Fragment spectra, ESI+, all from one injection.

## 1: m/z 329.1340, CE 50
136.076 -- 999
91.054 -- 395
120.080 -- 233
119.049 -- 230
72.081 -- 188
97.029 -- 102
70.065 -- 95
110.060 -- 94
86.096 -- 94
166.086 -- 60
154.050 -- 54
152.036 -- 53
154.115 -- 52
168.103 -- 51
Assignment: Best formula C14H20N2O7 as [M+H]+; not identified further. Retention time: 5.7 min.
Assigned peaks: m/z 70.065 C4H8N+; m/z 72.081 C4H10N+; m/z 86.096 C5H12N+; m/z 91.054 C7H7+; m/z 97.029 C5H5O2+; m/z 110.060 C6H8NO+; m/z 119.049 C8H7O+; m/z 120.080 C8H10N+; m/z 136.076 C8H10NO+; m/z 154.050 C7H8NO3+; m/z 166.086 C9H12NO2+

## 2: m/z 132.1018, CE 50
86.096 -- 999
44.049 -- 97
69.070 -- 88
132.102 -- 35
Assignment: Tentative: Leucine (C6H13NO2, [M+H]+), CC(C)CC(N)C(=O)O, or a close isomer. Alternative with the same formula: Norleucine (CCCCC(N)C(=O)O). Retention time: 5.7 min.
Assigned peaks: m/z 44.049 C2H6N+; m/z 69.070 C5H9+; m/z 86.096 C5H12N+; m/z 132.102 C6H14NO2+ precursor

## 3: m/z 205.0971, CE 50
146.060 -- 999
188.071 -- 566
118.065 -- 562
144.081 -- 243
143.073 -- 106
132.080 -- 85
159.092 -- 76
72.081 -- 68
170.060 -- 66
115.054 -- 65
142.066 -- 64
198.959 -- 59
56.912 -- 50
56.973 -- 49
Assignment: Tryptophan, C11H12N2O2, [M+H]+, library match (level 2). SMILES NC(Cc1c[nH]c2ccccc12)C(=O)O No standard was run, so an isomer is possible. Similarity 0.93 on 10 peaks. Retention time: 5.7 min.
Assigned peaks: m/z 115.054 C9H7+; m/z 118.065 C8H8N+ (*c1c[nH]c2ccccc12); m/z 132.080 C9H10N+ (*Cc1c[nH]c2ccccc12); m/z 142.066 C10H8N+; m/z 143.073 C10H9N+•; m/z 144.081 C10H10N+; m/z 146.060 C9H8NO+; m/z 159.092 C10H11N2+ tryptophan immonium; m/z 170.060 C11H8NO+; m/z 188.071 C11H10NO2+

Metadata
Mass spectrometer: Thermo Orbitrap Exploris 240
Run type: pooled QC
This injection: material: Bacterial cells
Data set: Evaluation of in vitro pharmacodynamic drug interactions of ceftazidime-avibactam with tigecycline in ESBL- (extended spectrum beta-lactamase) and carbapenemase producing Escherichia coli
